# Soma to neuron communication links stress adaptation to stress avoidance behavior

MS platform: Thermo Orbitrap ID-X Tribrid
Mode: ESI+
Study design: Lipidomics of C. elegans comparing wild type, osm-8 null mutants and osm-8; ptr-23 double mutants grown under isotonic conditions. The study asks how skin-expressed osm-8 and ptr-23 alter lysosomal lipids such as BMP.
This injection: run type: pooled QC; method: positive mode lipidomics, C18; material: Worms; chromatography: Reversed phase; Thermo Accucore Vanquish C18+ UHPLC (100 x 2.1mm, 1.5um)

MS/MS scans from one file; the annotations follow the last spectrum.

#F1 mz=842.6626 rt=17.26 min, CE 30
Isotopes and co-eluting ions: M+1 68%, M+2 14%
tall, above 20% of base peak: [184.0732 [C5H15NO4P+]]
short, below 5%: [124.9994, 185.0767, 842.6590 [C48H93NO8P+ (precursor)]]
#F2 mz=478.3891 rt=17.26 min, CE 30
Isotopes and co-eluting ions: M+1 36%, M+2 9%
tall, above 20% of base peak: [88.1118 [C5H14N+]]
short, below 5%: [52.9589, 59.0603, 99.0436 [C5H7O2+], 102.1280, 103.9342, 123.0807, 182.9814, 214.8184]
#F3 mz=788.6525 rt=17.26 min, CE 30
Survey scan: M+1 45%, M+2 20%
tall, above 20% of base peak: [184.0732 [C5H15NO4P+]]
short, below 5%: [86.0965, 104.1074]
#F4 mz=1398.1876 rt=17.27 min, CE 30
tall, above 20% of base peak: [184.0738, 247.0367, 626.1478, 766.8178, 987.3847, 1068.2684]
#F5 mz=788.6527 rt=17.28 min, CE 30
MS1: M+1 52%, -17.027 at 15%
tall, above 20% of base peak: [184.0732 [C5H15NO4P+]]
medium, 5-20%: [185.0769]
short, below 5%: [86.0964, 104.1071, 124.9995, 293.7748]
#F6 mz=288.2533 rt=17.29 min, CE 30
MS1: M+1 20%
tall, above 20% of base peak: [88.0758 [C4H10NO+], 106.0859 [C4H12NO2+]]
medium, 5-20%: [75.1001, 227.2008 [C14H27O2+ (C2H7NO lost)], 240.7551, 288.2527 [C16H34NO3+ (precursor)]]
#F7 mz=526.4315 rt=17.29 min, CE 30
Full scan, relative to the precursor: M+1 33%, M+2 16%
tall, above 20% of base peak: [89.0594, 133.0856, 177.1126, 327.2004 [C14H31O8+]]
medium, 5-20%: [80.0146, 125.8809, 176.8571, 192.0042, 282.9099]
#F8 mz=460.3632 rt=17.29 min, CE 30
tall, above 20% of base peak: [59.0604, 88.1119, 102.1274, 116.1574, 119.0855 [C9H11+], 135.0801 [C9H11O+], 159.0656 [C7H11O4+], 383.3144 [C23H43O4+ (C2H7NO2 lost)]]
#F9 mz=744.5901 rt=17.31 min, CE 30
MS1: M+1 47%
tall, above 20% of base peak: [339.2892 [C21H39O3+], 353.3055, 406.3074 [C21H45NO4P+]]
medium, 5-20%: [81.0696 [C6H9+], 83.0854 [C6H11+], 95.0854 [C7H11+], 97.1012 [C7H13+], 109.1012 [C8H13+], 113.0594 [C6H9O2+], 121.1011 [C9H13+], 135.1170 [C10H15+], 308.3322]
short, below 5%: [111.1167, 149.1327, 321.3157, 340.2923, 392.2950 [C27H38NO+], 603.5568]
#F10 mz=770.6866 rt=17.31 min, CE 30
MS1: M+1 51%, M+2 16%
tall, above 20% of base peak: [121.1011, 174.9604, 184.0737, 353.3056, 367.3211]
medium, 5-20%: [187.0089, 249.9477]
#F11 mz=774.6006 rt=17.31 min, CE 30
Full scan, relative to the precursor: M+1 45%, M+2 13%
tall, above 20% of base peak: [633.5814 [C41H77O4+]]
medium, 5-20%: [95.0854 [C7H11+], 97.1011 [C7H13+], 109.1011 [C8H13+], 123.1174 [C9H15+], 184.0730 [C5H15NO4P+], 634.5838]
short, below 5%: [83.0855, 88.1123, 112.9294, 121.1010, 135.1170, 237.2209, 355.3173, 370.3697, 675.7787]
#F12 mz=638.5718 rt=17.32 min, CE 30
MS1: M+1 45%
tall, above 20% of base peak: [250.2522 [C17H32N+], 251.2381, 268.2629 [C17H34NO+], 286.2745 [C17H36NO2+], 325.2746, 337.2739 [C21H37O3+], 339.2895 [C21H39O3+], 341.3051 [C21H41O3+], 353.3045 [C22H41O3+], 603.5331 [C39H71O4+ (H2O + NH3 lost)], 620.5994]
medium, 5-20%: [81.0697 [C6H9+], 83.0854 [C6H11+], 88.1117, 95.0854 [C7H11+], 97.1009 [C7H13+], 109.1011 [C8H13+], 238.2533 [C16H32N+]]
#F13 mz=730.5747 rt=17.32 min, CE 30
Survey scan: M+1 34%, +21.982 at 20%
tall, above 20% of base peak: [339.2893 [C21H39O3+]]
medium, 5-20%: [109.9500, 392.2908 [C20H43NO4P+], 518.8052, 572.3600]
#F14 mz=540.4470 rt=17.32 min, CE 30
tall, above 20% of base peak: [84.0663, 89.0594, 133.0863, 177.1128, 256.2636 [C16H34NO+], 311.2951, 327.2013 [C14H31O8+]]
medium, 5-20%: [119.9718]
#F15 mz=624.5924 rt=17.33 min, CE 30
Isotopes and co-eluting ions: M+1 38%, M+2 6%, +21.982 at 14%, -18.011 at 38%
tall, above 20% of base peak: [238.2527 [C16H32N+], 250.2528 [C17H32N+]]
medium, 5-20%: [222.2213 [C15H28N+], 268.2634 [C17H34NO+], 576.5711 [C38H74NO2+ (CH4O2 lost)], 588.5704 [C39H74NO2+ (2 H2O lost)]]
short, below 5%: [88.1119, 95.0854, 97.1011, 109.1008, 121.1010, 123.1164, 135.1165, 210.2216, 236.2359, 251.2568, 356.3521, 606.5803]
#F16 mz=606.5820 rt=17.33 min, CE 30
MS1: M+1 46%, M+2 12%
tall, above 20% of base peak: [238.2529 [C16H32N+], 250.2529 [C17H32N+]]
medium, 5-20%: [222.2213 [C15H28N+], 268.2630 [C17H34NO+], 588.5697 [C39H74NO2+ (H2O lost)]]
short, below 5%: [85.1009, 88.1123, 93.0694, 95.0854, 121.1009, 123.1172, 236.2382, 238.2812, 250.2261, 251.2566, 495.2653, 576.5748, 606.5850 [C39H76NO3+ (precursor)]]
#F17 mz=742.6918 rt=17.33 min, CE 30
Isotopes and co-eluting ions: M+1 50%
tall, above 20% of base peak: [113.0594 [C6H9O2+], 173.0808 [C8H13O4+]]
medium, 5-20%: [83.0492 [C5H7O+], 85.0647 [C5H9O+], 95.0489 [C6H7O+]]
short, below 5%: [97.1006, 225.0576, 417.1555, 482.6543, 701.1641, 737.0239]
#F18 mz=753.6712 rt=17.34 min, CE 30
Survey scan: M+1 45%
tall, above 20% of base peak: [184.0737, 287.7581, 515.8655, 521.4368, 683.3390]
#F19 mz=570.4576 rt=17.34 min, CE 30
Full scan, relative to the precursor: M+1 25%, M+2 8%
tall, above 20% of base peak: [89.0596 [C4H9O2+], 133.0856 [C6H13O3+], 177.1121 [C8H17O4+], 364.2756, 441.2909]
medium, 5-20%: [88.1121, 427.6758]
#F20 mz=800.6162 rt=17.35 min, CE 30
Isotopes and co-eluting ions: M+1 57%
tall, above 20% of base peak: [184.0732 [C5H15NO4P+]]
medium, 5-20%: [659.5973 [C43H79O4+]]
short, below 5%: [86.0962, 95.0849, 102.1272, 124.9996, 251.2563, 719.6104]

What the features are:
F1 (842.6626): Ion C48H93NO8P+, likely [M+H]+ of C48H92NO8P; structure open. Estimated probability 0.99.
F2 (478.3891): Composition C29H52NO4+; not identified further.
F3 (788.6525): [M+H]+ of PC O-37:1, C45H90NO7P. Estimated probability 0.95.
F4 (1398.1876): Unassigned.
F5 (788.6527): Level 3: PC O-37:1 | C45H90NO7P | [M+H]+.
F6 (288.2533): Lauryl diethanolamide, CCCCCCCCCCCC(=O)N(CCO)CCO or a close isomer (C16H33NO3, [M+H]+).
Chance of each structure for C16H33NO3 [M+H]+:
Lauryl diethanolamide, CCCCCCCCCCCC(=O)N(CCO)CCO: 0.16
something else: 0.84
F7 (526.4315): Ion C27H60NO8+, likely [M+NH4]+ of C27H56O8; structure open. Estimated probability 0.96.
Chance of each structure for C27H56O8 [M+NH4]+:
CCCCCCCCCCCCCOCCOCCOCCOCCOCCOCCOCCO: 0.19
CCCCCCCCCCCC(C)OCCOCCOCCOCCOCCOCCOCCO (in silico): 0.10
something else: 0.71
F8 (460.3632): Composition C25H50NO6+; not identified further. Estimated probability 0.96.
F9 (744.5901): Ion C42H83NO7P+, likely [M+H]+ of C42H82NO7P; structure open. Likely class: Glycerophospholipids. Estimated probability 0.99.
F10 (770.6866): Not annotated.
F11 (774.6006): Composition C43H85NO8P+; not identified further. Likely class: Glycerophospholipids.
F12 (638.5718): Composition C39H76NO5+; not identified further.
F13 (730.5747): Composition C41H81NO7P+; not identified further. Likely class: Glycerophospholipids. Estimated probability 0.99.
F14 (540.4470): Composition C28H62NO8+; not identified further.
F15 (624.5924): Ion C39H78NO4+, likely [M+H]+ of C39H77NO4; structure open. Estimated probability 0.99.
F16 (606.5820): [M+H]+ of Cer 39:2;O2, C39H75NO3. Estimated probability 0.95.
F17 (742.6918): Best formula C45H88O6 as [M+NH4]+; not identified further.
F18 (753.6712): Unknown.
F19 (570.4576): Ion C29H64NO9+, likely [M+NH4]+ of C29H60O9; structure open.
Chance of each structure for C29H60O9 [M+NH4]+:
CCCCCCCCCCCC(C)OCCOCCOCCOCCOCCOCCOCCOCCO: 0.26
CCCCCCCCCCCCCOCCOCCOCCOCCOCCOCCOCCOCCO: 0.14
CCCCCCCCCCC(CC)OCCOCCOCCOCCOCCOCCOCCOCCO (in silico): 0.04
CCCCCCC(CCCCCC)OCCOCCOCCOCCOCCOCCOCCOCCO (in silico): 0.03
something else: 0.53
F20 (800.6162): Composition C45H87NO8P+; not identified further.
